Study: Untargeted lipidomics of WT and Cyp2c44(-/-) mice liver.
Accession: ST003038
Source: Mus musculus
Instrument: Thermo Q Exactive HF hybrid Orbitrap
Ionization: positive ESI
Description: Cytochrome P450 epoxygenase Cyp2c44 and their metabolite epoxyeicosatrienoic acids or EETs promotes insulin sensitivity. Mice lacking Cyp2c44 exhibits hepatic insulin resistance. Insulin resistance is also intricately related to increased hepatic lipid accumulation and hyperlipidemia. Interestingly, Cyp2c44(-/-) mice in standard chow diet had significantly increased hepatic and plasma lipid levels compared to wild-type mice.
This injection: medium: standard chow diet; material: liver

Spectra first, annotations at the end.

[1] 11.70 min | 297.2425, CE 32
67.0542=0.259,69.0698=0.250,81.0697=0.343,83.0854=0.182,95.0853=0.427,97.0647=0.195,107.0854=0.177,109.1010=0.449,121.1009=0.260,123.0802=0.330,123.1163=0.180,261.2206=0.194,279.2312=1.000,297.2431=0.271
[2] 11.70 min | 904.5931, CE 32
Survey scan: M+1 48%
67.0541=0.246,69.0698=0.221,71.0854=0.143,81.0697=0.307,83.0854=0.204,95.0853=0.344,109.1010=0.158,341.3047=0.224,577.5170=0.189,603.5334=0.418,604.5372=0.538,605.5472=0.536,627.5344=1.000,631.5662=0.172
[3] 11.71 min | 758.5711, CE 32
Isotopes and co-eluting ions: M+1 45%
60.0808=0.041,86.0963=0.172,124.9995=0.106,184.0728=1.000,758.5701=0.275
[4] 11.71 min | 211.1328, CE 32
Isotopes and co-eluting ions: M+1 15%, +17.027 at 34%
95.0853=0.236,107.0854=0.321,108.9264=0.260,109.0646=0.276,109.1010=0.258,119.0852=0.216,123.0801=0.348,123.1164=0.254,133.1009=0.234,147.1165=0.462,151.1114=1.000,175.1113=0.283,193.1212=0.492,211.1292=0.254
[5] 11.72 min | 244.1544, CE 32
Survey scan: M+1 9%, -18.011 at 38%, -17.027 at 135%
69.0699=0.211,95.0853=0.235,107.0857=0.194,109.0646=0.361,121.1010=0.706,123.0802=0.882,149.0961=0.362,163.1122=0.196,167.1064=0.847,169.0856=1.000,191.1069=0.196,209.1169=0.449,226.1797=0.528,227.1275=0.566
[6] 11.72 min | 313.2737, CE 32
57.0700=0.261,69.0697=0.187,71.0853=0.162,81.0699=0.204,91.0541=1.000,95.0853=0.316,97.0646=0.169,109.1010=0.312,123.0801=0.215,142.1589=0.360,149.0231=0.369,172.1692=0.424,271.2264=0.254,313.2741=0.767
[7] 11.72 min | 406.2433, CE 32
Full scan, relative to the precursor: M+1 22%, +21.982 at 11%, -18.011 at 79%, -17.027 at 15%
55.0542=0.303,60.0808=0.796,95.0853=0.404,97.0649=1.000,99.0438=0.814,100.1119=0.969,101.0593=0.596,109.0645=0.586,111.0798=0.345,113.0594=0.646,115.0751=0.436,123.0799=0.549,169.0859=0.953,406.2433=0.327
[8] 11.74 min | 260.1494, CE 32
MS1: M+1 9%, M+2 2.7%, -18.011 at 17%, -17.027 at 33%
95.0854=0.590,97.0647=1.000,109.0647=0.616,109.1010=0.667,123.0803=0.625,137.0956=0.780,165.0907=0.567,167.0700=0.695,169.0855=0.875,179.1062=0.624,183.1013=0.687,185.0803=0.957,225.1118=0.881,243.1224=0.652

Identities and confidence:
1 (297.2425): The ion is C18H33O3+. (p = 1.00).
Assigned peaks: 297.2431: precursor; 279.2312: C18H31O2+ (loss of H2O); 261.2206: C18H29O+ (loss of 2 H2O); 109.1010: C8H13+ (loss of C10H20O3); 107.0854: C8H11+ (loss of C10H22O3); 97.0647: C6H9O+; 95.0853: C7H11+; 83.0854: C6H11+; 81.0697: C6H9+; 69.0698: C5H9+; 67.0542: C5H7+
2 (904.5931): phosphatidylinositol; PI 38:4; C47H83O13P; [M+NH4]+.
Assigned peaks: 631.5662: C41H75O4+; 627.5344: C41H71O4+; 605.5472: C39H73O4+; 603.5334: C39H71O4+; 577.5170: C37H69O4+; 341.3047: C21H41O3+; 109.1010: C8H13+; 95.0853: C7H11+; 83.0854: C6H11+; 81.0697: C6H9+; 71.0854: C5H11+; 69.0698: C5H9+; 67.0541: C5H7+
3 (758.5711): phosphatidylcholine; PC 34:2; C42H80NO8P; [M+H]+. Only the total of carbons and double bonds is known.
Assigned peaks: 758.5701: precursor; 184.0728: C5H15NO4P+; 124.9995: C2H6O4P+; 86.0963: C5H12N+; 60.0808: C3H10N+
4 (211.1328): The ion is C12H19O3+. (p = 1.00).
Assigned peaks: 193.1212: C12H17O2+ (loss of H2O); 175.1113: C12H15O+ (loss of 2 H2O); 151.1114: C10H15O+ (loss of C2H4O2); 147.1165: C11H15+ (loss of CH2O2 + H2O); 133.1009: C10H13+ (loss of C2H6O3); 119.0852: C9H11+ (loss of C3H8O3); 109.1010: C8H13+ (loss of C4H6O3); 109.0646: C7H9O+ (loss of C5H10O2); 107.0854: C8H11+ (loss of C4H8O3); 95.0853: C7H11+ (loss of C5H8O3)
5 (244.1544): Ion C12H22NO4+, likely [M+NH4]+ of C12H18O4; structure open. (p = 0.93).
Assigned peaks: 227.1275: C12H19O4+ (loss of NH3); 209.1169: C12H17O3+ (loss of H2O + NH3); 191.1069: C12H15O2+ (loss of 2 H2O + NH3); 169.0856: C9H13O3+ (loss of C3H9NO); 167.1064: C10H15O2+ (loss of C2H7NO2); 163.1122: C11H15O+ (loss of CH7NO3); 149.0961: C10H13O+ (loss of C2H9NO3); 109.0646: C7H9O+ (loss of C5H13NO3); 107.0857: C8H11+ (loss of C4H11NO4); 95.0853: C7H11+ (loss of C5H11NO4); 69.0699: C5H9+ (loss of C7H13NO4)
6 (313.2737): The ion is C19H37O3+. May be an in-source fragment. (p = 1.00).
Assigned peaks: 313.2741: precursor; 271.2264: C16H31O3+ (loss of C3H6); 109.1010: C8H13+; 97.0646: C6H9O+; 95.0853: C7H11+; 91.0541: C7H7+; 81.0699: C6H9+; 71.0853: C5H11+; 69.0697: C5H9+; 57.0700: C4H9+
7 (406.2433): The ion is C19H36NO8+. (p = 0.91).
Assigned peaks: 406.2433: precursor; 169.0859: C9H13O3+; 115.0751: C6H11O2+; 113.0594: C6H9O2+; 111.0798: C7H11O+; 109.0645: C7H9O+; 101.0593: C5H9O2+; 99.0438: C5H7O2+; 97.0649: C6H9O+; 95.0853: C7H11+; 55.0542: C4H7+
8 (260.1494): The ion is C12H22NO5+. (p = 1.00).
Assigned peaks: 243.1224: C12H19O5+ (loss of NH3); 225.1118: C12H17O4+ (loss of H2O + NH3); 185.0803: C9H13O4+ (loss of C3H9NO); 183.1013: C10H15O3+ (loss of C2H7NO2); 179.1062: C11H15O2+ (loss of CH7NO3); 169.0855: C9H13O3+ (loss of C3H9NO2); 167.0700: C9H11O3+ (loss of C3H11NO2); 165.0907: C10H13O2+ (loss of C2H9NO3); 137.0956: C9H13O+ (loss of C3H9NO4); 109.1010: C8H13+ (loss of C4H9NO5); 109.0647: C7H9O+ (loss of C5H13NO4); 97.0647: C6H9O+ (loss of C6H13NO4); 95.0854: C7H11+ (loss of C5H11NO5)
